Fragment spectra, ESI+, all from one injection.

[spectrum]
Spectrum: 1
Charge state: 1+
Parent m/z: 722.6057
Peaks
{161.1323, 3}
{301.2158, 5} "C20H29O2+"
{319.2270, 3}
{367.3353, 2}
{369.3511, 100} "C27H45+"
{537.4305, 5} "C36H57O3+"
{587.4817, 2}
{669.5595, 14} "C47H73O2+"
{687.5695, 10} "C47H75O3+"
{722.6055, 15} "C47H80NO4+ (precursor)"
Assignment: Lipid CE 20:4;O2 (C47H76O4, [M+NH4]+); chains and positions are not fixed. (p = 0.93). Observed at 8.0 min.

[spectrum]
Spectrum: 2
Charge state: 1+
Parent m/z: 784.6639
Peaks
{184.0734, 23} "C9H12O4+•"
{264.2675, 23} "C18H34N+"
{369.3503, 26} "C27H45+"
{425.2903, 9} "C24H41O6+"
{577.5196, 11} "C37H69O4+"
{586.5897, 17} "C40H76NO+"
{604.6035, 46} "C40H78NO2+"
{643.5903, 9} "C39H79O6+"
{766.6530, 100} "C46H88NO7+"
{784.6591, 68} "C46H90NO8+ (precursor)"
Assignment: Likely formula C46H89NO8 ([M+H]+, ion C46H90NO8+). Likely class: Sphingolipids. (p = 0.95). Observed at 8.0 min.

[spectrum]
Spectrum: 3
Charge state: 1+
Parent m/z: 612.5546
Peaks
{265.2527, 1}
{313.2737, 30} "C19H37O3+"
{339.2897, 31} "C21H39O3+"
{577.5177, 100} "C37H69O4+"
{595.5284, 4} "C37H71O5+"
{612.5557, 21} "C37H74NO5+ (precursor)"
Assignment: Level 3: DG 16:0_18:1 | C37H70O5 | [M+NH4]+. Observed at 8.0 min.

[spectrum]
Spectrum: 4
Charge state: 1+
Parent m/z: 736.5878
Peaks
{315.1951, 5} "C20H27O3+"
{333.2050, 9} "C20H29O4+"
{351.2160, 18} "C20H31O5+"
{369.3510, 100} "C27H45+"
{383.3662, 4}
{437.3256, 4}
{603.5315, 4} "C39H71O4+"
{701.5477, 6} "C47H73O4+"
{719.5574, 30} "C47H75O5+"
{736.5875, 35} "C47H78NO5+ (precursor)"
Assignment: Likely formula C47H74O5 ([M+NH4]+, ion C47H78NO5+). Likely class: Steroids and steroid derivatives. (p = 0.94). Observed at 8.1 min.

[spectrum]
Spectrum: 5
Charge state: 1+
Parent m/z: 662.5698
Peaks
{203.1776, 4}
{269.2272, 9} "C20H29+"
{287.2345, 12}
{339.2868, 10}
{341.3025, 74}
{361.2728, 11} "C23H37O3+"
{369.3450, 3}
{627.5329, 61} "C41H71O4+"
{645.5424, 41} "C41H73O5+"
{662.5676, 100} "C41H76NO5+ (precursor)"
Assignment: DG 18:0_20:4, C41H72O5, [M+NH4]+; diacylglycerol by its class-specific fragments. Observed at 8.1 min.

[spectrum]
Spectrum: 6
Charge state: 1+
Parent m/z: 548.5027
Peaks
{107.0497, 23} "C7H7O+"
{149.0598, 59} "C9H9O2+"
{163.1116, 9} "C11H15O+"
{167.0702, 32} "C9H11O3+"
{205.1212, 6} "C13H17O2+"
{219.1738, 5} "C15H23O+"
{419.3515, 100} "C27H47O3+"
{475.4137, 96} "C31H55O3+"
{531.4745, 20} "C35H63O3+"
{548.5021, 56} "C35H66NO3+ (precursor)"
Assignment: Composition C35H66NO3+; not identified further. Likely class: Fatty Acyls. (p = 1.00). Observed at 8.2 min.

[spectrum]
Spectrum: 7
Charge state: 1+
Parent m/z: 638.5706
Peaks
{263.2364, 1}
{265.2516, 1}
{337.2740, 8} "C21H37O3+"
{339.2884, 13} "C21H39O3+"
{341.3057, 12} "C21H41O3+"
{603.5339, 100} "C39H71O4+"
{621.5453, 3}
{638.5670, 21} "C39H76NO5+ (precursor)"
Assignment: Likely formula C39H72O5 ([M+NH4]+, ion C39H76NO5+). Likely class: Glycerolipids. (p = 0.96). Observed at 8.2 min.

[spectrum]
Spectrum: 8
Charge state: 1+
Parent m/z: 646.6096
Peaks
{250.2508, 3}
{262.2532, 21} "C18H32N+"
{264.2681, 17} "C18H34N+"
{280.2625, 4}
{282.2740, 3}
{598.5853, 3}
{598.6069, 2}
{610.5900, 10} "C42H76NO+"
{628.6005, 100} "C42H78NO2+"
{646.6136, 30} "C42H80NO3+ (precursor)"
Assignment: Likely formula C42H79NO3 ([M+H]+, ion C42H80NO3+). Likely class: Sphingolipids. (p = 0.99). Observed at 8.2 min.

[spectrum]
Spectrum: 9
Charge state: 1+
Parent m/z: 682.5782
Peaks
{161.1321, 5} "C12H17+"
{243.2127, 5}
{261.1815, 10}
{279.1934, 9}
{367.3385, 5} "C27H43+"
{369.3507, 100} "C27H45+"
{647.5395, 20} "C44H71O3+"
{665.4614, 15}
{665.5426, 5}
{682.5716, 54} "C44H76NO4+ (precursor)"
Assignment: Likely formula C44H72O4 ([M+NH4]+, ion C44H76NO4+). Likely class: Steroids and steroid derivatives. (p = 0.95). Observed at 8.2 min.

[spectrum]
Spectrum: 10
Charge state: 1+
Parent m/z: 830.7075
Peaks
{184.0723, 21} "C9H12O4+•"
{300.2901, 5} "C18H38NO2+"
{632.6407, 7}
{650.6434, 36} "C42H84NO3+"
{668.6511, 100} "C42H86NO4+"
{770.5945, 4}
{812.5156, 5}
{812.6728, 6}
{813.6465, 4}
{821.7040, 4}
Assignment: Likely formula C48H95NO9 ([M+H]+, ion C48H96NO9+). Likely class: Sphingolipids. (p = 0.91). Observed at 8.2 min.

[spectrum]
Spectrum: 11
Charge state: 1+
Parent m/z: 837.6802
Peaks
{654.6160, 11}
{778.6082, 23} "C44H86NNaO6P+"
{834.9846, 1}
{837.6811, 100} "C47H95N2NaO6P+ (precursor)"
Assignment: Lipid SM 42:1;O2 (C47H95N2O6P, [M+Na]+); chains and positions are not fixed. (p = 0.94). Observed at 8.3 min.

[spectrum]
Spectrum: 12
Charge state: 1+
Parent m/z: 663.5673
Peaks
{161.1307, 5}
{295.2316, 6}
{369.3514, 55} "C27H45+"
{370.3507, 4}
{385.3465, 6} "C27H45O+"
{439.2018, 5}
{495.2628, 18}
{551.3210, 14}
{607.3945, 10}
{663.5673, 100} "C45H75O3+ (precursor)"
Assignment: Likely formula C45H74O3 ([M+H]+, ion C45H75O3+). Likely class: Steroids and steroid derivatives. (p = 0.94). Observed at 8.3 min.

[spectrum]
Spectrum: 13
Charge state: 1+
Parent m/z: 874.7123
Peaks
{293.2112, 7} "C18H29O3+"
{547.4727, 19} "C35H63O4+"
{577.4473, 22} "C35H61O6+"
{601.4482, 5} "C37H61O6+"
{603.4623, 7} "C37H63O6+"
{629.4789, 27} "C39H65O6+"
{816.7035, 12} "C51H94NO6+"
{839.6747, 6} "C53H91O7+"
{857.6914, 9} "C53H93O8+"
{874.7111, 100} "C53H96NO8+ (precursor)"
Assignment: Composition C53H96NO8+; not identified further. Likely class: Glycerolipids. (p = 0.98). Observed at 8.4 min.

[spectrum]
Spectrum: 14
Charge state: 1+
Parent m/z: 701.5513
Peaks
{135.1179, 2} "C10H15+"
{161.1325, 2} "C12H17+"
{243.2118, 2}
{257.2271, 2}
{315.1927, 4}
{333.2061, 22} "C20H29O4+"
{369.3509, 48} "C27H45+"
{370.3525, 3}
{683.5479, 2}
{701.5514, 100} "C47H73O4+ (precursor)"
Assignment: Composition C47H73O4+; not identified further. Likely class: Steroids and steroid derivatives. (p = 0.91). Observed at 8.4 min.

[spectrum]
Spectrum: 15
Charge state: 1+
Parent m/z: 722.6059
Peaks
{301.2163, 6} "C20H29O2+"
{319.2274, 3}
{367.3360, 2}
{369.3519, 100} "C27H45+"
{370.3544, 2}
{535.4509, 2}
{537.4305, 6} "C36H57O3+"
{669.5571, 9} "C47H73O2+"
{687.5701, 13} "C47H75O3+"
{722.6063, 24} "C47H80NO4+ (precursor)"
Assignment: Lipid CE 20:4;O2 (C47H76O4, [M+NH4]+); chains and positions are not fixed. (p = 0.92). Observed at 8.4 min.

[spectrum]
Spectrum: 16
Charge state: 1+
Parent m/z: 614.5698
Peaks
{239.2337, 1}
{313.2728, 11} "C19H37O3+"
{327.2895, 4} "C20H39O3+"
{341.3044, 13} "C21H41O3+"
{369.3503, 3}
{579.5328, 100} "C37H71O4+"
{597.5381, 2}
{614.5687, 15} "C37H76NO5+ (precursor)"
Assignment: Tentative: DG 16:0_18:0 (C37H72O5, [M+NH4]+). The spectrum gives chain length, not branching or attachment site. Observed at 8.5 min.

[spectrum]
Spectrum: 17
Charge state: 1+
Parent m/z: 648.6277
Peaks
{252.2678, 4} "C17H34N+"
{264.2681, 45} "C18H34N+"
{282.2779, 7} "C18H36NO+"
{369.3519, 2}
{600.6043, 3}
{612.6033, 12} "C42H78NO+"
{630.6149, 100} "C42H80NO2+"
{648.6270, 26} "C42H82NO3+ (precursor)"
Assignment: [M+H]+ of Cer 18:1;O2/24:1, C42H81NO3 (rule-based lipid annotation). Observed at 8.5 min.

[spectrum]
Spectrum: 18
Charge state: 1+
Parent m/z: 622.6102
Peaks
{236.2354, 2}
{252.2686, 4} "C17H34N+"
{264.2681, 49} "C18H34N+"
{282.2779, 8} "C18H36NO+"
{340.3541, 1}
{369.3514, 4}
{574.5927, 3}
{586.5901, 10} "C40H76NO+"
{604.6016, 100} "C40H78NO2+"
{622.6133, 20} "C40H80NO3+ (precursor)"
Assignment: ceramide; Cer 18:1;O2/22:0; C40H79NO3; [M+H]+. Observed at 8.5 min.

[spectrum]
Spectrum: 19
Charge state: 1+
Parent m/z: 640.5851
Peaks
{265.2538, 1}
{339.2886, 13} "C21H39O3+"
{341.3044, 15} "C21H41O3+"
{369.3470, 1}
{603.6146, 1}
{605.5488, 100} "C39H73O4+"
{623.5564, 2}
{640.5862, 16} "C39H78NO5+ (precursor)"
Assignment: Likely formula C39H74O5 ([M+NH4]+, ion C39H78NO5+). Likely class: Glycerolipids. (p = 1.00). Observed at 8.5 min.

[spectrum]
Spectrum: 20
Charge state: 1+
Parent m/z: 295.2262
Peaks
{99.0802, 20} "C6H11O+"
{119.0843, 11}
{133.1006, 15} "C10H13+"
{147.1152, 10}
{151.1127, 22} "C10H15O+"
{163.1557, 10}
{179.1416, 14}
{259.1965, 22}
{277.2177, 100} "C18H29O2+"
{295.2258, 45} "C18H31O3+ (precursor)"
Assignment: Composition C18H31O3+; not identified further. Likely class: Fatty Acyls. (p = 1.00). Observed at 8.6 min.

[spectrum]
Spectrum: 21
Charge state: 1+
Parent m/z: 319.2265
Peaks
{105.0708, 8} "C8H9+"
{131.0866, 10} "C10H11+"
{161.0941, 8}
{189.1630, 9} "C14H21+"
{191.1398, 11}
{199.1131, 10}
{259.2047, 9} "C18H27O+"
{283.2075, 20} "C20H27O+"
{301.2161, 67} "C20H29O2+"
{319.2252, 100} "C20H31O3+ (precursor)"
Assignment: Composition C20H31O3+; not identified further. (p = 1.00). Observed at 8.6 min.

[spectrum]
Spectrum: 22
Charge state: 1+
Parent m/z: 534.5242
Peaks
{252.2633, 2}
{264.2687, 28} "C18H34N+"
{282.2802, 6} "C18H36NO+"
{294.2771, 5} "C19H36NO+"
{331.2365, 2}
{439.1304, 4}
{504.5036, 2}
{516.5103, 23} "C35H66NO+"
{517.4199, 7}
{534.5232, 100} "C35H68NO2+ (precursor)"
Assignment: [M+H-H2O]+ of Cer 18:1;O2/17:0, C35H69NO3 (rule-based lipid annotation). Observed at 8.6 min.

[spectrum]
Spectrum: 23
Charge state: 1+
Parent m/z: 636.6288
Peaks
{252.2676, 4} "C17H34N+"
{264.2679, 48} "C18H34N+"
{282.2783, 7} "C18H36NO+"
{354.3710, 1}
{588.6074, 3}
{600.6038, 13} "C41H78NO+"
{618.6151, 100} "C41H80NO2+"
{636.6249, 22} "C41H82NO3+ (precursor)"
Assignment: [M+H]+ of Cer 18:1;O2/23:0, C41H81NO3 (rule-based lipid annotation). Observed at 8.7 min.

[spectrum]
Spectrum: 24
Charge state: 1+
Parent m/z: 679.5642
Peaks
{147.1167, 2}
{161.1316, 3}
{243.2100, 3}
{257.2271, 2}
{259.2380, 1}
{293.2097, 20} "C18H29O3+"
{311.2222, 12} "C18H31O4+"
{369.3509, 100} "C27H45+"
{370.3565, 1}
{679.5643, 17} "C45H75O4+ (precursor)"
Assignment: Composition C45H75O4+; not identified further. Likely class: Steroids and steroid derivatives. (p = 0.98). Observed at 8.7 min.

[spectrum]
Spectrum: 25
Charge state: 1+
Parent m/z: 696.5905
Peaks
{147.1165, 2}
{161.1323, 3}
{175.1478, 1}
{243.2099, 2}
{287.2727, 1}
{293.2108, 13} "C18H29O3+"
{311.2213, 10} "C18H31O4+"
{369.3508, 100} "C27H45+"
{679.5643, 12} "C45H75O4+"
{696.5893, 12} "C45H78NO4+ (precursor)"
Assignment: Likely formula C45H74O4 ([M+NH4]+, ion C45H78NO4+). (p = 0.99). Observed at 8.8 min.

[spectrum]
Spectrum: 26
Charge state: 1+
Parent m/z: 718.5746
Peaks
{147.1159, 2}
{149.1337, 2}
{161.1319, 3}
{233.2267, 2}
{315.1951, 2}
{333.2032, 12} "C18H30NaO4+"
{369.3503, 100}
{683.5348, 19}
{701.5485, 17} "C45H74NaO4+"
{718.5739, 38} "C45H77NNaO4+ (precursor)"
Assignment: Composition C45H77NNaO4+; not identified further. This ion alone may not settle the call. (p = 0.97). Observed at 8.8 min.

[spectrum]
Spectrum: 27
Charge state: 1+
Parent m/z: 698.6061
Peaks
{161.1319, 4} "C12H17+"
{295.2258, 4} "C18H31O3+"
{367.3351, 3}
{369.3502, 100} "C27H45+"
{370.3542, 13}
{371.3574, 9}
{645.5567, 7} "C45H73O2+"
{663.5674, 12} "C45H75O3+"
{681.5730, 4}
{698.6027, 16} "C45H80NO4+ (precursor)"
Assignment: Likely formula C45H76O4 ([M+NH4]+, ion C45H80NO4+). Likely class: Steroids and steroid derivatives. (p = 0.93). Observed at 8.8 min.

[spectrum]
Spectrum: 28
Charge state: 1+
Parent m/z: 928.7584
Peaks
{293.2100, 12} "C18H29O3+"
{575.4988, 11}
{577.5140, 9}
{601.5162, 41} "C39H69O4+"
{629.4745, 65} "C39H65O6+"
{631.4895, 52} "C39H67O6+"
{637.4799, 4}
{893.7150, 15}
{911.7275, 17} "C57H99O8+"
{928.7553, 100} "C57H102NO8+ (precursor)"
Assignment: Composition C57H102NO8+; not identified further. Likely class: Glycerolipids. (p = 0.94). Observed at 8.8 min.

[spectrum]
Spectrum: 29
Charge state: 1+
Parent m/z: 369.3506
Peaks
{95.0863, 4} "C7H11+"
{109.1016, 5} "C8H13+"
{135.1168, 8} "C10H15+"
{147.1168, 13} "C11H15+"
{149.1326, 5} "C11H17+"
{161.1323, 14} "C12H17+"
{175.1476, 6} "C13H19+"
{215.1800, 4} "C16H23+"
{259.2415, 4} "C19H31+"
{369.3513, 100} "C27H45+ (precursor)"
Assignment: Composition C27H45+; not identified further. Likely class: Steroids and steroid derivatives. Possibly formed in the source. (p = 1.00). Observed at 8.8 min.

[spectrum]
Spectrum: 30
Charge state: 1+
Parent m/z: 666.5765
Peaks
{147.1160, 3}
{161.1316, 3}
{263.2008, 3}
{287.2725, 3}
{367.3367, 6} "C27H43+"
{369.3508, 100} "C27H45+"
{546.4604, 2}
{631.5437, 29} "C44H71O2+"
{648.6343, 4}
{666.5815, 12} "C44H76NO3+ (precursor)"
Assignment: Likely formula C44H72O3 ([M+NH4]+, ion C44H76NO3+). Likely class: Steroids and steroid derivatives. (p = 0.99). Observed at 8.8 min.
Ranked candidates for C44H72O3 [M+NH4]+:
  CCCCCc1ccc(CCCCCCCC(=O)OC2CCC3(C)C(=CCC4C3CCC3(C)C(C(C)CCCC(C)C)CCC43)C2)o1, p=0.11
  CCCCCc1cc(C)c(CCCCCCC(=O)OC2CCC3(C)C(=CCC4C3CCC3(C)C(C(C)CCCC(C)C)CCC43)C2)o1, p=0.05
  CCCc1cc(C)c(CCCCCCCCC(=O)OC2CCC3(C)C(=CCC4C3CCC3(C)C(C(C)CCCC(C)C)CCC43)C2)o1, p=0.05
  CCCCCCCc1cc(C)c(CCCCC(=O)OC2CCC3(C)C(=CCC4C3CCC3(C)C(C(C)CCCC(C)C)CCC43)C2)o1, p=0.05
  none of these, p=0.74

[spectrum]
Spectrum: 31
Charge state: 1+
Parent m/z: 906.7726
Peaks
{277.2170, 4} "C18H29O2+"
{491.3723, 9} "C30H51O5+"
{493.3863, 3}
{577.5181, 34} "C37H69O4+"
{589.4822, 27} "C37H65O5+"
{615.4967, 37}
{747.6110, 25} "C46H83O7+"
{853.7261, 7} "C55H97O6+"
{871.7377, 41} "C55H99O7+"
{906.7736, 100} "C55H104NO8+ (precursor)"
Assignment: Best ion formula, uncertain: C55H104NO8+. Observed at 8.8 min.

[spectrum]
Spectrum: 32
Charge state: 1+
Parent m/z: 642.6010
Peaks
{57.0727, 1}
{313.2733, 6} "C19H37O3+"
{341.3052, 44} "C21H41O3+"
{355.2817, 1}
{369.3307, 6}
{369.3596, 2}
{607.5626, 100} "C39H75O4+"
{625.4916, 1}
{625.5741, 4} "C39H77O5+"
{642.6047, 24} "C39H80NO5+ (precursor)"
Assignment: [M+NH4]+ of DG 18:0_18:0, C39H76O5 (rule-based lipid annotation). Observed at 8.9 min.

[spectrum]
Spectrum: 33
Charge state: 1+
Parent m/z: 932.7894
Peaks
{491.3721, 5} "C30H51O5+"
{603.5318, 23} "C39H71O4+"
{613.4808, 9}
{615.4961, 37}
{617.5109, 6}
{773.6263, 25}
{879.7399, 9}
{897.7515, 41} "C57H101O7+"
{915.7082, 5}
{932.7870, 100} "C57H106NO8+ (precursor)"
Assignment: Tentative: TG 54:4;O2 (C57H102O8, [M+NH4]+). Sum composition; the individual chains are not resolved. Observed at 8.9 min.

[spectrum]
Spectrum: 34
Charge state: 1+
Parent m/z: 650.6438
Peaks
{252.2678, 6} "C17H34N+"
{264.2683, 51} "C18H34N+"
{282.2788, 10} "C18H36NO+"
{368.3885, 2}
{602.6215, 4} "C41H80NO+"
{614.6212, 16} "C42H80NO+"
{630.6010, 1}
{632.6315, 100} "C42H82NO2+"
{650.6428, 24} "C42H84NO3+ (precursor)"
Assignment: Level 3: Cer 18:1;O2/24:0 | C42H83NO3 | [M+H]+. Observed at 8.9 min.

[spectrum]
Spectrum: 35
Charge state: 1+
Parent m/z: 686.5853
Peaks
{147.1166, 3}
{161.1319, 4}
{175.1472, 2}
{243.2109, 3}
{301.2162, 3}
{318.2134, 2}
{367.3377, 4}
{369.3514, 100} "C27H45+"
{370.3553, 12}
{669.5587, 20} "C47H73O2+"
Assignment: CE 20:6, C47H72O2, [M+NH4]+; cholesteryl ester by its class-specific fragments. The chain is known only by its carbons and double bonds. Observed at 9.0 min.

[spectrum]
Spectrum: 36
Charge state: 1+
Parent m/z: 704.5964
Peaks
{135.1167, 2}
{147.1165, 3}
{161.1320, 3}
{175.1477, 2}
{243.2097, 2}
{301.2153, 6} "C20H29O2+"
{367.3345, 5} "C27H43+"
{369.3503, 100} "C27H45+"
{669.5564, 19} "C47H73O2+"
{704.5925, 14} "C47H78NO3+ (precursor)"
Assignment: Lipid CE 20:5;O (C47H74O3, [M+NH4]+); chains and positions are not fixed. (p = 0.94). Observed at 9.0 min.

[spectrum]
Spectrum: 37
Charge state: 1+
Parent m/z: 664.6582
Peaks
{252.2698, 3}
{264.2686, 38} "C18H34N+"
{279.1951, 7}
{282.2790, 5} "C18H36NO+"
{367.3376, 2}
{369.3505, 26}
{628.6357, 10} "C43H82NO+"
{646.6473, 100} "C43H84NO2+"
{647.5364, 13}
{664.6567, 27} "C43H86NO3+ (precursor)"
Assignment: Lipid: Cer 18:1;O2/25:0 (C43H85NO3, [M+H]+). Observed at 9.1 min.

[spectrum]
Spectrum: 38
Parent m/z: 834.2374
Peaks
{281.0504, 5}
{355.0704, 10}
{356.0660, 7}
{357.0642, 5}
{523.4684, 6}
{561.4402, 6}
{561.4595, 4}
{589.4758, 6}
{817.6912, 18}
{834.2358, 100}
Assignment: Unassigned. Observed at 9.1 min.

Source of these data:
Source: Rattus norvegicus
Time: 52 weeks of diet
Genotype: low capacity runner
Material: plasma
Treatment: caloric restriction 40%
Feeding state: Fed
Method: reversed phase LC-QTOF
Title: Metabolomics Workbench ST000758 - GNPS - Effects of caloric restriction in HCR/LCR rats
